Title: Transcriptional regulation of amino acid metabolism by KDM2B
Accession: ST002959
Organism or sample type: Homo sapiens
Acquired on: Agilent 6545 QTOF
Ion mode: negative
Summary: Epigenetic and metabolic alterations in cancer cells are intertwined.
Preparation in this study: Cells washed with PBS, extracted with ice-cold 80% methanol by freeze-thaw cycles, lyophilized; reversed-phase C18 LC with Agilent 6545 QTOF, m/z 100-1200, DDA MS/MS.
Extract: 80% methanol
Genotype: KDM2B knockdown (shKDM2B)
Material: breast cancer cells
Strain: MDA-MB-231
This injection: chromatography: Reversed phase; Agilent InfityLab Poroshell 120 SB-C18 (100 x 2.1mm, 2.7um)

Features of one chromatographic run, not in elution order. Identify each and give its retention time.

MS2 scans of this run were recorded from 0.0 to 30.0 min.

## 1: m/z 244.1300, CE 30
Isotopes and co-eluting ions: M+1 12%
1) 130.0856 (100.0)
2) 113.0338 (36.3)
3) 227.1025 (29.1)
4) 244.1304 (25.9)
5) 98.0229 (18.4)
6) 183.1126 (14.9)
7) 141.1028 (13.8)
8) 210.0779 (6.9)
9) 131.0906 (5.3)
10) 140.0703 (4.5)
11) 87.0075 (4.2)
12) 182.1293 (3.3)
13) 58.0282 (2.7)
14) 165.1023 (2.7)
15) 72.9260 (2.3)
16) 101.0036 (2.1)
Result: Ion formula C10H18N3O4-; adduct and structure open. Class: Carboxylic acids and derivatives. Estimated probability 1.00. Observed at 244 s.
Fragment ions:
  87.0075 C3H3O3-
  113.0338 C4H5N2O2-
  130.0856 C6H12NO2-
  140.0703 C7H10NO2-
  141.1028 C7H13N2O-
  183.1126 C9H15N2O2- loss of CH3NO2
  227.1025 C10H15N2O4- loss of NH3
  244.1304 precursor

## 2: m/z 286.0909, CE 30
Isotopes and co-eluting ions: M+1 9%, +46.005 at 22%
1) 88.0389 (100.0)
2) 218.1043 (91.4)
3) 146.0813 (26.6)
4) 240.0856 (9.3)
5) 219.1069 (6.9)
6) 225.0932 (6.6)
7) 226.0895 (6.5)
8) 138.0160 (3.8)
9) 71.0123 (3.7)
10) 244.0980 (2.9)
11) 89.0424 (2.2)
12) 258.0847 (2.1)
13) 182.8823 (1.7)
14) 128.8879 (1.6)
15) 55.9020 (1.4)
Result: Ion formula C10H17NNaO7-; adduct and structure open. Class: Organooxygen compounds. Another ion of the same compound would help confirm this. Estimated probability 0.98. Observed at 271 s.
Fragment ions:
  88.0389 C3H6NO2-
  146.0813 C6H12NO3-

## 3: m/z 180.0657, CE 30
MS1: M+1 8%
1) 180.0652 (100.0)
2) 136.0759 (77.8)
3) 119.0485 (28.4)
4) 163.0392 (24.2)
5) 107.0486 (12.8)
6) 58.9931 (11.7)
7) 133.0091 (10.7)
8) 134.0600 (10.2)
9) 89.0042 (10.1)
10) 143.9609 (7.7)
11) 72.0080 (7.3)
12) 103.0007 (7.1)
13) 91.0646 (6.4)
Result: Ion formula C9H10NO3-; adduct and structure open. Estimated probability 0.92. Observed at 230 s.
Fragment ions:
  72.0080 C2H2NO2-
  107.0486 C7H7O- loss of C2H3NO2
  119.0485 C8H7O- loss of CH3NO2
  134.0600 C8H8NO- loss of CH2O2
  136.0759 C8H10NO- loss of CO2
  163.0392 C9H7O3- loss of NH3
  180.0652 precursor

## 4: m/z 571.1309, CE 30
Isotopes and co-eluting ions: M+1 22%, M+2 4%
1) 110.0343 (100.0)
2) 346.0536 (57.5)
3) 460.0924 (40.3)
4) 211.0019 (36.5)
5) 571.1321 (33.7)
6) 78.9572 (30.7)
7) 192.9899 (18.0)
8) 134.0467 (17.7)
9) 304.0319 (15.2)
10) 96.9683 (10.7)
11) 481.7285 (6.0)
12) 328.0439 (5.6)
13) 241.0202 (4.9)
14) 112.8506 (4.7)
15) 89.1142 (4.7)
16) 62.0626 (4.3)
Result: Ion formula C19H24N8O11P-; adduct and structure open. Class: Pyrimidine nucleotides. Estimated probability 0.99. Observed at 213 s.
Fragment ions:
  96.9683 H2O4P-
  110.0343 C4H4N3O-
  134.0467 C5H4N5-
  304.0319 C9H11N3O7P-
  571.1321 precursor

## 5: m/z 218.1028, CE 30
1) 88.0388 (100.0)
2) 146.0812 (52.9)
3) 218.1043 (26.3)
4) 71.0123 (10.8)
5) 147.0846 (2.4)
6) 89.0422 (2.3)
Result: C9H17NO5, seen as [M-H]-; assigned to pantothenic acid, CC(C)(CO)C(O)C(=O)NCCC(=O)O. Class: Organooxygen compounds. Estimated probability 0.97. Observed at 269 s.
Fragment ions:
  88.0388 C3H6NO2-
  146.0812 C6H12NO3- loss of C3H4O2
  218.1043 precursor
Chance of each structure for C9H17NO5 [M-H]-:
  pantothenic acid, CC(C)(CO)C(O)C(=O)NCCC(=O)O 0.97
  something else 0.03

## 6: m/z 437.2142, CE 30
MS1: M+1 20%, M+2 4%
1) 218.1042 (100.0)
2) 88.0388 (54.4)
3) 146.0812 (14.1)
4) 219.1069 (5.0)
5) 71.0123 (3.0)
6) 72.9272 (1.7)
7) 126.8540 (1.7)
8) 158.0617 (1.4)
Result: Ion formula C18H33N2O10-; adduct and structure open. Class: Organooxygen compounds. Estimated probability 1.00. Observed at 270 s.
Fragment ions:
  88.0388 C3H6NO2-
  146.0812 C6H12NO3-
  218.1042 C12H14N2O2-•

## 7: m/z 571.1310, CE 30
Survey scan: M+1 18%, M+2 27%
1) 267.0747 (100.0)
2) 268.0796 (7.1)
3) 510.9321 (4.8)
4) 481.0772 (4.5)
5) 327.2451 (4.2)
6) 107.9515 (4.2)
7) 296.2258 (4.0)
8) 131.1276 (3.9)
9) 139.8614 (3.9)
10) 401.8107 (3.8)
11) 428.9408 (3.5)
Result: Ion formula C20H24ClN8O10-; adduct and structure open. Another ion of the same compound would help confirm this. Estimated probability 0.97. Observed at 179 s.

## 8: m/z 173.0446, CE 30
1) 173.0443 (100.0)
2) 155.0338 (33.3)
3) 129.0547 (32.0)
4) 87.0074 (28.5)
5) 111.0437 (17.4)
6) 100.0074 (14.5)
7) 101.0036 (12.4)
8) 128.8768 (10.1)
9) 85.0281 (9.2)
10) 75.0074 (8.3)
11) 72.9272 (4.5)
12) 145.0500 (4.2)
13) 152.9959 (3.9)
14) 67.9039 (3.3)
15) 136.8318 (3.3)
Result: C7H9O5-; most likely C7H10O5 as [M-H]-. No structure assigned. Estimated probability 0.91. Observed at 247 s.
Fragment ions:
  75.0074 C2H3O3- loss of C5H6O2
  85.0281 C4H5O2- loss of C3H4O3
  87.0074 C3H3O3- loss of C4H6O2
  111.0437 C6H7O2- loss of CH2O3
  129.0547 C6H9O3- loss of CO2
  145.0500 C6H9O4- loss of CO
  155.0338 C7H7O4- loss of H2O
  173.0443 precursor
Chance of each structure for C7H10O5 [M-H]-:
  3,4,5-trihydroxycyclohex-2-ene-1-carboxylic acid, O=C(O)C1C=C(O)C(O)C(O)C1 0.06
  shikimic acid, O=C(O)C1=CC(O)C(O)C(O)C1 0.04
  something else 0.90

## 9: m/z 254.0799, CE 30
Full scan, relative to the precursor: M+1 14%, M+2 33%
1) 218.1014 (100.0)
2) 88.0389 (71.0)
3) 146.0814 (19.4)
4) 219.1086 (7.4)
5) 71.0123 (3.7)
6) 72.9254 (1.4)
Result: C9H17NO5, seen as [M+Cl]-; assigned to pantothenic acid, CC(C)(CO)C(O)C(=O)NCCC(=O)O. Class: Organooxygen compounds. Estimated probability 0.97. Observed at 270 s.
Fragment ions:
  88.0389 C3H6NO2-
  146.0814 C6H12NO3-
  218.1014 C9H16NO5- loss of HCl
Chance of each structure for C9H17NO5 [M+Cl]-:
  pantothenic acid, CC(C)(CO)C(O)C(=O)NCCC(=O)O 0.97
  something else 0.03

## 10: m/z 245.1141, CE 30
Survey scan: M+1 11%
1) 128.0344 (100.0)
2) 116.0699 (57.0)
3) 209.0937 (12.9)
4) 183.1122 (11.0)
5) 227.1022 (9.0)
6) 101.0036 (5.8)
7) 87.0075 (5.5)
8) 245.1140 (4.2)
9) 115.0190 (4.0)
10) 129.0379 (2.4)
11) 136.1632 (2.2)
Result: Ion formula C10H17N2O5-; adduct and structure open. Class: Carboxylic acids and derivatives. Estimated probability 1.00. Observed at 227 s.
Fragment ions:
  87.0075 C3H3O3-
  116.0699 C5H10NO2-
  128.0344 C5H6NO3-
  183.1122 C9H15N2O2- loss of CH2O3
  227.1022 C10H15N2O4- loss of H2O
  245.1140 precursor

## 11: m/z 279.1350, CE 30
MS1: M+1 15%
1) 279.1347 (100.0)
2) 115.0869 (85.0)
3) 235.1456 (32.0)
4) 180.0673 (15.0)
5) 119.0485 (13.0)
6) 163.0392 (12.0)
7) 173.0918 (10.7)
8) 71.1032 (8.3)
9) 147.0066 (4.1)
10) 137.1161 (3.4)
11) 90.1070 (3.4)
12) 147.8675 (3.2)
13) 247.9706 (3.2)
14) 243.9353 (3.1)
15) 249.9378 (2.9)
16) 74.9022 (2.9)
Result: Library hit: Val-Tyr; C14H20N2O4; [M-H]-; CC(C)C(N)C(=O)NC(Cc1ccc(O)cc1)C(=O)O. (Carboxylic acids and derivatives). Observed at 248 s.
Fragment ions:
  115.0869 C5H11N2O-
  119.0485 C8H7O-
  163.0392 C9H7O3-
  173.0918 C7H13N2O3-
  180.0673 C12H8N2-•
  279.1347 precursor
